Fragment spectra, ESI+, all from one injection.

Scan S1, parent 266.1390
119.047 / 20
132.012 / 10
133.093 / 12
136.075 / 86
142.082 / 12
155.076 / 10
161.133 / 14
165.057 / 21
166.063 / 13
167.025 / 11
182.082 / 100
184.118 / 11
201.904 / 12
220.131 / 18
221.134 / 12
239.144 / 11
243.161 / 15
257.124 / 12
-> Ion formula C14H20NO4+; adduct and structure open. Class: Carboxylic acids and derivatives. Confidence 0.97. Eluted at 175 s.
Peaks:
  119.047: C8H7O+
  136.075: C8H10NO+
  161.133: C12H17+
  182.082: C9H12NO3+
  220.131: C13H18NO2+

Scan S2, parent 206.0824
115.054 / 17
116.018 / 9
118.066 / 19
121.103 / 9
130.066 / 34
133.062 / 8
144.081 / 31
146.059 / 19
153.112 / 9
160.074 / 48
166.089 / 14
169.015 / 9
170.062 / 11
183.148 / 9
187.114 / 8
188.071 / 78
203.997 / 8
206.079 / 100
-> Tentative: Indolelactic acid (C11H11NO3, [M+H]+), O=C(O)C(O)Cc1c[nH]c2ccccc12, or a close isomer. Compound class: Organoheterocyclic compounds > Indoles and derivatives. Eluted at 163 s.
Peaks:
  115.054: C9H7+
  118.066: C8H8N+
  130.066: C9H8N+
  144.081: C10H10N+
  146.059: C9H8NO+
  160.074: C10H10NO+
  170.062: C11H8NO+
  188.071: C11H10NO2+
  206.079: C11H12NO3+ precursor

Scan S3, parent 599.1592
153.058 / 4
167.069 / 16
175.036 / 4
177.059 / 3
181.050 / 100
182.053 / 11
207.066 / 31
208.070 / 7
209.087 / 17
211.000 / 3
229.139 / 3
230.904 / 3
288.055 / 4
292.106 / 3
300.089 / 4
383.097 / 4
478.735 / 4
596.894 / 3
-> Not annotated. Eluted at 183 s.

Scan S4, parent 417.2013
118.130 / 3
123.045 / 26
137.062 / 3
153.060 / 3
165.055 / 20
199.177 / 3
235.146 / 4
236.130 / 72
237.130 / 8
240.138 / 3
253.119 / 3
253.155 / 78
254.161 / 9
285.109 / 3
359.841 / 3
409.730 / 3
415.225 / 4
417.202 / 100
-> Likely formula C22H28N2O6 ([M+H]+, ion C22H29N2O6+). Confidence 0.93. Eluted at 155 s.
Peaks:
  123.045: C7H7O2+
  165.055: C9H9O3+
  236.130: C13H18NO3+
  253.119: C12H17N2O4+
  253.155: C13H21N2O3+
  417.202: C22H29N2O6+ precursor
Structure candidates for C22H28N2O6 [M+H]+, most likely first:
  O=C(CCc1ccc(O)c(O)c1)NCCCCNC(=O)CCc1ccc(O)c(O)c1 (in silico) 21%
  O=C(CCc1ccc(O)cc1O)NCCCCNC(=O)CCc1ccc(O)cc1O 4%
  other 75%

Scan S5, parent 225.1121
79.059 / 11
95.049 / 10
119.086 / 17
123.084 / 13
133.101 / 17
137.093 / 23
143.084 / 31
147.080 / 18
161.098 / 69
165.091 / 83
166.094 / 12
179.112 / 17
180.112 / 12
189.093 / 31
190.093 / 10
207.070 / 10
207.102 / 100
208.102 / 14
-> Ion formula C12H17O4+; adduct and structure open. Confidence 1.00. Eluted at 187 s.
Peaks:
  95.049: C6H7O+
  119.086: C9H11+
  133.101: C10H13+
  143.084: C11H11+
  147.080: C10H11O+
  165.091: C10H13O2+
  189.093: C12H13O2+
  207.102: C12H15O3+

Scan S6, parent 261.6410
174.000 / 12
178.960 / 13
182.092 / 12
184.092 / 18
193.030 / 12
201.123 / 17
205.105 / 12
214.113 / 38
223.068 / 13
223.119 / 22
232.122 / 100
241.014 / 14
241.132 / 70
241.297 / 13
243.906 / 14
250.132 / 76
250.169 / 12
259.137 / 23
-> Unassigned. Eluted at 307 s.

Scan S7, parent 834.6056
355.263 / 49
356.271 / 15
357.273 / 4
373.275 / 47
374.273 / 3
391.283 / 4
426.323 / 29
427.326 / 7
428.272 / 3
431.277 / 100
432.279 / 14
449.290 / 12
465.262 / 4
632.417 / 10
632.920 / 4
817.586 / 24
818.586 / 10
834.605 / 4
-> Ion formula C48H84NO10+; adduct and structure open. Class: Steroids and steroid derivatives. Confidence 0.97. Eluted at 340 s.
Peaks:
  355.263: C24H35O2+
  373.275: C24H37O3+
  391.283: C24H39O4+
  426.323: C24H44NO5+
  449.290: C26H41O6+
  632.417: C36H58NO8+
  817.586: C48H81O10+
  834.605: C48H84NO10+ precursor

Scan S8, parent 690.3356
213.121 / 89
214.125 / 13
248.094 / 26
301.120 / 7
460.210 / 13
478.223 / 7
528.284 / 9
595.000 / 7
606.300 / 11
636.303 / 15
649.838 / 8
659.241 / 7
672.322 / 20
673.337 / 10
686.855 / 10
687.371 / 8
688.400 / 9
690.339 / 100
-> Formula only (level 4): C39H45F2N3O6, [M+H]+. Eluted at 186 s.
Peaks:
  213.121: C11H15F2N2+
  636.303: C39H40F2N3O3+
  672.322: C39H44F2N3O5+
  690.339: C39H46F2N3O6+ precursor

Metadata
Species: Mus musculus
Acquired on: maXis
Preparation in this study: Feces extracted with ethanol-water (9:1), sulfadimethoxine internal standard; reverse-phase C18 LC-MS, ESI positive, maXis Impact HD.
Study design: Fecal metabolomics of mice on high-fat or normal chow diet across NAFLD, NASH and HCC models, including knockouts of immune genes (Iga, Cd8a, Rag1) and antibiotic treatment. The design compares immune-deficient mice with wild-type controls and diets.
This injection: strain: C57Bl/6; health: NASH, HCC; method: reverse phase C18, ESI positive, maXis Impact HD; extract: ethanol-water (9:1); treatment: normal chow diet; antibiotics: none; material: feces; time: 6 months
Dataset: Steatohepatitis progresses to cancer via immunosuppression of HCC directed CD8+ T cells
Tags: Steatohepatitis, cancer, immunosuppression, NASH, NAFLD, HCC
